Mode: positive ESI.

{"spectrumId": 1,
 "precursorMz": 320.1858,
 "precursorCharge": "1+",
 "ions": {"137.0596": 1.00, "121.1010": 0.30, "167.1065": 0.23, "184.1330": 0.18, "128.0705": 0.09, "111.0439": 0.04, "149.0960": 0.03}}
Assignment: Likely formula C18H25NO4 ([M+H]+, ion C18H26NO4+). Likely class: Phenols. Confidence 0.95. tR 6.5 min.

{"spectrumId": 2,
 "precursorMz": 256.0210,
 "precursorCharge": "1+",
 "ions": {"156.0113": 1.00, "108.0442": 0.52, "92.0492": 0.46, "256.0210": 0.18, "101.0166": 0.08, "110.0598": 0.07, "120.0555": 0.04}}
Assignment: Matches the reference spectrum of Sulfathiazole. Formula C9H9N3O2S2, ion [M+H]+, structure c1(S(=O)(=O)Nc2nccs2)ccc(N)cc1. (Benzene and substituted derivatives). tR 6.5 min.

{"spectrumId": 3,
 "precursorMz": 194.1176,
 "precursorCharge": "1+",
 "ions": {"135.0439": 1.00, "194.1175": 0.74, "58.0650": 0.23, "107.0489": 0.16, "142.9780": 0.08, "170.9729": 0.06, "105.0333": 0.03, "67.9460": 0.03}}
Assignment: Likely formula C11H16NO2 ([M]+, ion C11H16NO2+). Confidence 0.86. tR 6.5 min.
Chance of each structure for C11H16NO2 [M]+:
(4-carboxyphenyl)methyl-trimethylazanium, C[N+](C)(C)Cc1ccc(C(=O)O)cc1, p=0.57
(3-carboxyphenyl)methyl-trimethylazanium, C[N+](C)(C)Cc1cccc(C(=O)O)c1, p=0.06
something else, p=0.37

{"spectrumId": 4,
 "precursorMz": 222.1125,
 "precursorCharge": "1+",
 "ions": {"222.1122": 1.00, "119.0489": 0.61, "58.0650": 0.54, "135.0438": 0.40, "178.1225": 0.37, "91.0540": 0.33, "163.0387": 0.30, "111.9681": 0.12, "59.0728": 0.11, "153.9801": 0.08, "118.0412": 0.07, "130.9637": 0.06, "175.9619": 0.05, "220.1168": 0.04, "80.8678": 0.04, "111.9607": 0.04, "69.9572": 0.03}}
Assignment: Composition C12H16NO3+; not identified further. Confidence 1.00. tR 6.5 min.

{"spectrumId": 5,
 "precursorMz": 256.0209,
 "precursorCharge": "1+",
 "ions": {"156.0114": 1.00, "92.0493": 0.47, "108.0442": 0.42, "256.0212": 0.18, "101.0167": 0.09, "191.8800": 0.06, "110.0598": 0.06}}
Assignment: Sulfathiazole, Nc1ccc(S(=O)(=O)Nc2nccs2)cc1; C9H9N3O2S2, [M+H]+. No standard was run. Likely class: Benzene and substituted derivatives. Confidence 0.97. tR 6.6 min.
Chance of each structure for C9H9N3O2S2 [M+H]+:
Sulfathiazole, Nc1ccc(S(=O)(=O)Nc2nccs2)cc1, p=0.97
something else, p=0.03

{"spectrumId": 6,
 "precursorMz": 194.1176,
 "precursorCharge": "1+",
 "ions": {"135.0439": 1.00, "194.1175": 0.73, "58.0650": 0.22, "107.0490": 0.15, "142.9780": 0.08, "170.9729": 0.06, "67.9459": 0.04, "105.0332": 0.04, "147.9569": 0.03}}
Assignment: Likely formula C11H16NO2 ([M]+, ion C11H16NO2+). Confidence 0.86. tR 6.6 min.
Chance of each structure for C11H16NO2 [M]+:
(4-carboxyphenyl)methyl-trimethylazanium, C[N+](C)(C)Cc1ccc(C(=O)O)cc1, p=0.57
(3-carboxyphenyl)methyl-trimethylazanium, C[N+](C)(C)Cc1cccc(C(=O)O)c1, p=0.06
something else, p=0.37

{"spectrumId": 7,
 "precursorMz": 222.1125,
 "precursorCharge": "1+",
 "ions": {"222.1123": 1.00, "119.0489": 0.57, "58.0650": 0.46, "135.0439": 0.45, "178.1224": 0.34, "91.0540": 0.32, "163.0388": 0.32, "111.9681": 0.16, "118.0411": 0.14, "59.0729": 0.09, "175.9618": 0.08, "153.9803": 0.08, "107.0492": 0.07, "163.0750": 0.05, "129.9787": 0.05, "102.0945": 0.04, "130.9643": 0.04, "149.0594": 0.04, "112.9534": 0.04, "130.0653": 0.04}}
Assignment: Composition C12H16NO3+; not identified further. Confidence 1.00. tR 6.6 min.

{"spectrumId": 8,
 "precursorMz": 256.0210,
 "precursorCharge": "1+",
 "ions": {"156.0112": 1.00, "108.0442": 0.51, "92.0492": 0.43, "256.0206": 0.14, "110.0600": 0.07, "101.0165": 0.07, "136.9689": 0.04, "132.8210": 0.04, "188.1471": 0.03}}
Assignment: Sulfathiazole, Nc1ccc(S(=O)(=O)Nc2nccs2)cc1; C9H9N3O2S2, [M+H]+. No standard was run. Likely class: Benzene and substituted derivatives. Confidence 0.97. tR 6.7 min.
Chance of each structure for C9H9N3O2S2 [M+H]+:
Sulfathiazole, Nc1ccc(S(=O)(=O)Nc2nccs2)cc1, p=0.97
something else, p=0.03

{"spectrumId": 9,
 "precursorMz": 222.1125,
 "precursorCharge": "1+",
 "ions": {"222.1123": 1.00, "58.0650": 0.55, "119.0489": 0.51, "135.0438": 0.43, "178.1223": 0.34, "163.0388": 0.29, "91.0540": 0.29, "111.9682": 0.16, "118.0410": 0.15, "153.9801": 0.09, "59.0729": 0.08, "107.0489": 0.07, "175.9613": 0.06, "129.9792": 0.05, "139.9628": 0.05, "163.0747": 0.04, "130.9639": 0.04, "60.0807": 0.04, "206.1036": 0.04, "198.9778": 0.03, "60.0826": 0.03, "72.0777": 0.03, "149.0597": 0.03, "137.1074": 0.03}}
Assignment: Composition C12H16NO3+; not identified further. Confidence 1.00. tR 6.7 min.

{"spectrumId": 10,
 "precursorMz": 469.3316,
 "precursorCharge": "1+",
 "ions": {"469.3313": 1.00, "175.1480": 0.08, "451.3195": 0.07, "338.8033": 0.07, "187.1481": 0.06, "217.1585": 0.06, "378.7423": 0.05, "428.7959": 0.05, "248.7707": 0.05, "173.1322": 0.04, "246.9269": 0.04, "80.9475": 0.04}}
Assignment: Composition C30H45O4+; not identified further. Confidence 1.00. tR 6.8 min.

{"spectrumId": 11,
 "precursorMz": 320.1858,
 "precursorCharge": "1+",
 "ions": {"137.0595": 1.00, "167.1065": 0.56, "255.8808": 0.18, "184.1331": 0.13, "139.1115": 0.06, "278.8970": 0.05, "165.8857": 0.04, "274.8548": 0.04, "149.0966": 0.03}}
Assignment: Likely formula C18H25NO4 ([M+H]+, ion C18H26NO4+). Likely class: Phenols. Confidence 0.92. tR 6.8 min.

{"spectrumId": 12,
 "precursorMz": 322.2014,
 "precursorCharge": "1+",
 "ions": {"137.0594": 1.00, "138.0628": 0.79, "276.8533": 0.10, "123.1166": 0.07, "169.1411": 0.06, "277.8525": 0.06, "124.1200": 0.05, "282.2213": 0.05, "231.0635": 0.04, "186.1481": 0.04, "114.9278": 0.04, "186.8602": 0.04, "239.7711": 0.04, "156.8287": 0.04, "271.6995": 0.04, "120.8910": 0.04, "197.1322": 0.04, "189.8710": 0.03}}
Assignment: Composition C18H28NO4+; not identified further. Likely class: Phenols. Confidence 0.96. tR 6.8 min.

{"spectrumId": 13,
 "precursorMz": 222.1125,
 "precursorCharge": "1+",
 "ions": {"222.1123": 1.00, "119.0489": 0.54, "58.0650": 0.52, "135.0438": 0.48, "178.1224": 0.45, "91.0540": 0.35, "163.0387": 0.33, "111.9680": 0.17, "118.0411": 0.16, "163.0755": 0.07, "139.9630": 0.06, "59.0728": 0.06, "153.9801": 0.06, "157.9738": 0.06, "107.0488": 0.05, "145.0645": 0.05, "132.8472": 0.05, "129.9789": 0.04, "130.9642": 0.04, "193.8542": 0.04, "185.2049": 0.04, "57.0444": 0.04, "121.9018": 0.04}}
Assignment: Composition C12H16NO3+; not identified further. Confidence 1.00. tR 6.9 min.

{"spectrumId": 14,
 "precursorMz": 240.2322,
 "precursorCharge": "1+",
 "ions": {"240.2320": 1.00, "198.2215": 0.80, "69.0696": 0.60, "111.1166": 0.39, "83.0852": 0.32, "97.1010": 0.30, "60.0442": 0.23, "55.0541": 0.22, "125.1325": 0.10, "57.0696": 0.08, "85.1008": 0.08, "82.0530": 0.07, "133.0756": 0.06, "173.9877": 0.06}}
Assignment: Level 3: related to the [M+H-H2O]+ ion of N-(10-hydroxy-10-methylundecyl)acetamide, CC(=O)NCCCCCCCCCC(C)(C)O, with +CH2 (+14.0157 Da). Ion formula C15H30NO+. Probably one more CH2 (methylated form or homolog); the site is not known. The scaffold is a hypothesis. tR 6.9 min.

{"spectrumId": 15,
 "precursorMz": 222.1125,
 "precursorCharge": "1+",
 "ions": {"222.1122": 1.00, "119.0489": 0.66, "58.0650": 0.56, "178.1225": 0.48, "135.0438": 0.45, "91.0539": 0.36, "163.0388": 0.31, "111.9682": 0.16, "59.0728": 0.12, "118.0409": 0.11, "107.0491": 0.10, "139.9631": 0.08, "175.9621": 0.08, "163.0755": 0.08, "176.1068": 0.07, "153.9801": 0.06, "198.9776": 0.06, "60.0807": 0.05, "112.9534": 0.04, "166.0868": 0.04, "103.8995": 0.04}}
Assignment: Composition C12H16NO3+; not identified further. Confidence 1.00. tR 7.0 min.

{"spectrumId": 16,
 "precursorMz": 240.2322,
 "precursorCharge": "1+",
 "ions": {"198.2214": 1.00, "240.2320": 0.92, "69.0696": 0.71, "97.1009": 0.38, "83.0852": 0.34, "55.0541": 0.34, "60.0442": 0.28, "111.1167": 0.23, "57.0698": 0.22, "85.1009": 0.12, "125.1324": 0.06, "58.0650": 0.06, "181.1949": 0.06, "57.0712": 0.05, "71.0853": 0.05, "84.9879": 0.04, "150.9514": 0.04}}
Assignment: Composition C15H30NO+; not identified further. Confidence 1.00. tR 7.2 min.

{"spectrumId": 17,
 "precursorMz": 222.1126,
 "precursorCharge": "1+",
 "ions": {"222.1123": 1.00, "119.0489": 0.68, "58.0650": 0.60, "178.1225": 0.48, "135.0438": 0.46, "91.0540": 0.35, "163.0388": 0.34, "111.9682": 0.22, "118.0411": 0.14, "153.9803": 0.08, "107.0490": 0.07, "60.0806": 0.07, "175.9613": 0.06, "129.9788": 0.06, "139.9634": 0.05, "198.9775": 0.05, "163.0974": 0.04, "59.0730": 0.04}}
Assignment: Composition C12H16NO3+; not identified further. Confidence 1.00. tR 7.2 min.

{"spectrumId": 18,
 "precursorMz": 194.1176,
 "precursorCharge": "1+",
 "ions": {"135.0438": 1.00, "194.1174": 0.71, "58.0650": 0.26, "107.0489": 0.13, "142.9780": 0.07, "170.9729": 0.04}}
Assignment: Likely formula C11H16NO2 ([M]+, ion C11H16NO2+). Confidence 0.87. tR 7.3 min.
Chance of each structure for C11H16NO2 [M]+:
(4-carboxyphenyl)methyl-trimethylazanium, C[N+](C)(C)Cc1ccc(C(=O)O)cc1, p=0.57
(3-carboxyphenyl)methyl-trimethylazanium, C[N+](C)(C)Cc1cccc(C(=O)O)c1, p=0.06
something else, p=0.37

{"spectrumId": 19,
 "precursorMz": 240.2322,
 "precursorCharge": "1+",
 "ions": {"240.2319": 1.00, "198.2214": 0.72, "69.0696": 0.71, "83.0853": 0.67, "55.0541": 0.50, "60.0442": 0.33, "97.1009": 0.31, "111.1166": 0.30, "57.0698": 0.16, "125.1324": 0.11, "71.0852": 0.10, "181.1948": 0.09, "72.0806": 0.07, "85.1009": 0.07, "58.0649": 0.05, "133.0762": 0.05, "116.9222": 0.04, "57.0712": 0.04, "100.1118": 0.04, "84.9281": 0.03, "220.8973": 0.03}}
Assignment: Composition C15H30NO+; not identified further. Confidence 1.00. tR 7.3 min.

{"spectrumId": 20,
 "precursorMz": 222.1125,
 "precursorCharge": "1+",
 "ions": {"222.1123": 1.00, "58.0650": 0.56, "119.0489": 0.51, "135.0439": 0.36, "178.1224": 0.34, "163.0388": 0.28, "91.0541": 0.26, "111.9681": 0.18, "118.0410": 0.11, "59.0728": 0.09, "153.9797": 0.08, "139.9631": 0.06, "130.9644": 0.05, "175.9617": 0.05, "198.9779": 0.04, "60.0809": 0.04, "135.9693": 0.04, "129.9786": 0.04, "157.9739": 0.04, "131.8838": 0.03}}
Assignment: Composition C12H16NO3+; not identified further. Confidence 1.00. tR 7.4 min.

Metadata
Mass spectrometer: Orbitrap Fusion Lumos
Preparation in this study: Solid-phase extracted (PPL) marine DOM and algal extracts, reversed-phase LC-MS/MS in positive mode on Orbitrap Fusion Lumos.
Sample: run type: pooled QC; method: positive mode, MS2, Orbitrap Fusion Lumos
Title: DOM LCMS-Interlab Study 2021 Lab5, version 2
